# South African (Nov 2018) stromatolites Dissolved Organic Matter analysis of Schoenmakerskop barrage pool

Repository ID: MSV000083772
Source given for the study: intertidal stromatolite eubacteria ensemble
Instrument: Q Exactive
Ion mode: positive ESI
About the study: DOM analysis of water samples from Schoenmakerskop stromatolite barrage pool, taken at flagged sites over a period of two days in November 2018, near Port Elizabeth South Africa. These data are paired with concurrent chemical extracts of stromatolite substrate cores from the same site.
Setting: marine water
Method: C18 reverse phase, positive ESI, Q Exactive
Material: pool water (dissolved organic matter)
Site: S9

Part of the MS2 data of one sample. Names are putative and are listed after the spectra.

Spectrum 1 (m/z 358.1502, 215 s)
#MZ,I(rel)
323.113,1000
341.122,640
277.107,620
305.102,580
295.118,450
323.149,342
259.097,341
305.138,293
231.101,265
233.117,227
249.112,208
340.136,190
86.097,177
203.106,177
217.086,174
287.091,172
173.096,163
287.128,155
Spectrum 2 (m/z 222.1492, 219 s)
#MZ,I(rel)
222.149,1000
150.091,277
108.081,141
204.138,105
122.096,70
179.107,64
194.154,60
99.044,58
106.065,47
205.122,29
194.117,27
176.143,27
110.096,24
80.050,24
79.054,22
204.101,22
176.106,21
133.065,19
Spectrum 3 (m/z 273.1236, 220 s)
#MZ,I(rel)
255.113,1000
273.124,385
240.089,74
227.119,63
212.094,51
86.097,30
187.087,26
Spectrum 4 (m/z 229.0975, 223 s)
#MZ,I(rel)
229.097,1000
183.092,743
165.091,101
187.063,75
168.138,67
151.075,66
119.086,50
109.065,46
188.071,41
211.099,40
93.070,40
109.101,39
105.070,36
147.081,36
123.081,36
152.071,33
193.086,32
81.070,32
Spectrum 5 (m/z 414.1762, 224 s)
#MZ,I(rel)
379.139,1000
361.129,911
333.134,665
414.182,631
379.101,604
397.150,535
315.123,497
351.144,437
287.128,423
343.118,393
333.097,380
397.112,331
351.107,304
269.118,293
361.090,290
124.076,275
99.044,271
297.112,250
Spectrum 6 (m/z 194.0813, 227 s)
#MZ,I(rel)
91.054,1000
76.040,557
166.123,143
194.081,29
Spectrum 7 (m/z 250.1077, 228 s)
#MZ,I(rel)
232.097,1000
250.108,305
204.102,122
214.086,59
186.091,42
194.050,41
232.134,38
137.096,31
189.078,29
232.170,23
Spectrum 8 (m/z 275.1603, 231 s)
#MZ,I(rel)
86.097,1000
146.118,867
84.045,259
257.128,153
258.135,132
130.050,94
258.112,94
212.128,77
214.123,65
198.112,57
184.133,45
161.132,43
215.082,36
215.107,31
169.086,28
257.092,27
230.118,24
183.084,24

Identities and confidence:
1 (358.1502): The ion is C16H24NO8+. Confidence 1.00.
Fragment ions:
- m/z 173.096 C12H13O+
- m/z 203.106 C13H15O2+
- m/z 217.086 C13H13O3+
- m/z 231.101 C14H15O3+
- m/z 233.117 C14H17O3+
- m/z 249.112 C14H17O4+
- m/z 259.097 C15H15O4+ (loss of CH9NO4)
- m/z 277.107 C15H17O5+ (loss of CH7NO3)
- m/z 287.091 C16H15O5+ (loss of H9NO3)
- m/z 295.118 C15H19O6+ (loss of CH5NO2)
- m/z 305.102 C16H17O6+ (loss of 2 H2O + NH3)
- m/z 323.113 C16H19O7+ (loss of H2O + NH3)
- m/z 341.122 C16H21O8+ (loss of NH3)
2 (222.1492): The ion is C13H20NO2+. Confidence 1.00.
Fragment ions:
- m/z 79.054 C6H7+
- m/z 80.050 C5H6N+
- m/z 99.044 C5H7O2+
- m/z 106.065 C7H8N+
- m/z 108.081 C7H10N+
- m/z 110.096 C7H12N+
- m/z 122.096 C8H12N+
- m/z 133.065 C9H9O+ (loss of C4H11NO)
- m/z 150.091 C9H12NO+ (loss of C4H8O)
- m/z 176.106 C11H14NO+ (loss of C2H6O)
- m/z 176.143 C12H18N+ (loss of CH2O2)
- m/z 179.107 C11H15O2+ (loss of C2H5N)
- m/z 194.117 C11H16NO2+ (loss of C2H4)
- m/z 194.154 C12H20NO+ (loss of CO)
- m/z 204.138 C13H18NO+ (loss of H2O)
- m/z 205.122 C13H17O2+ (loss of NH3)
- m/z 222.149 C13H20NO2+ (precursor)
3 (273.1236): The ion is C15H17N2O3+.
Fragment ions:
- m/z 227.119 C14H15N2O+ (loss of CH2O2)
- m/z 255.113 C15H15N2O2+ (loss of H2O)
- m/z 273.124 C15H17N2O3+ (precursor)
4 (229.0975): The ion is C13H13N2O2+.
Fragment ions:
- m/z 81.070 C6H9+
- m/z 93.070 C7H9+
- m/z 105.070 C8H9+
- m/z 109.065 C7H9O+
- m/z 119.086 C9H11+
- m/z 147.081 C10H11O+ (loss of C3H2N2O)
- m/z 151.075 C9H11O2+ (loss of C4H2N2)
- m/z 152.071 C8H10NO2+ (loss of C5H3N)
- m/z 183.092 C12H11N2+ (loss of CH2O2)
- m/z 187.063 C11H9NO2+•
- m/z 188.071 C11H10NO2+ (loss of C2H3N)
- m/z 229.097 C13H13N2O2+ (precursor)
5 (414.1762): Unassigned.
6 (194.0813): Best structure, with high confidence: Phenylacetylglycine, O=C(O)CNC(=O)Cc1ccccc1 (C10H11NO3, [M+H]+). Likely class: Carboxylic acids and derivatives.
Candidates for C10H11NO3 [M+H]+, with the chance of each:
- 0.92 Phenylacetylglycine, O=C(O)CNC(=O)Cc1ccccc1
- 0.08 other
Fragment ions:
- m/z 76.040 C2H6NO2+
- m/z 91.054 C7H7+ benzyl/tropylium
- m/z 194.081 C10H12NO3+ (precursor)
7 (250.1077): The ion is C13H16NO4+. Confidence 1.00.
Fragment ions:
- m/z 186.091 C12H12NO+ (loss of CH2O2 + H2O)
- m/z 204.102 C12H14NO2+ (loss of CH2O2)
- m/z 214.086 C13H12NO2+ (loss of 2 H2O)
- m/z 232.097 C13H14NO3+ (loss of H2O)
- m/z 250.108 C13H16NO4+ (precursor)
8 (275.1603): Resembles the [M+H]+ spectrum of gamma-Glutamylleucine (CC(C)CC(NC(=O)CCC(N)C(=O)O)C(=O)O, m/z 261.1445); the precursor differs by +CH2. Formula C12H22N2O5, [M+H]+. Likely change: one more CH2 (methylated form or homolog). The link is tentative.
Fragment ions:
- m/z 84.045 C4H6NO+
- m/z 86.097 C5H12N+
- m/z 130.050 C5H8NO3+
- m/z 146.118 C7H16NO2+
- m/z 169.086 C9H13O3+
- m/z 184.133 C10H18NO2+ (loss of C2H5NO3)
- m/z 198.112 C10H16NO3+ (loss of C2H7NO2)
- m/z 212.128 C11H18NO3+ (loss of CH5NO2)
- m/z 258.135 C12H20NO5+ (loss of NH3)
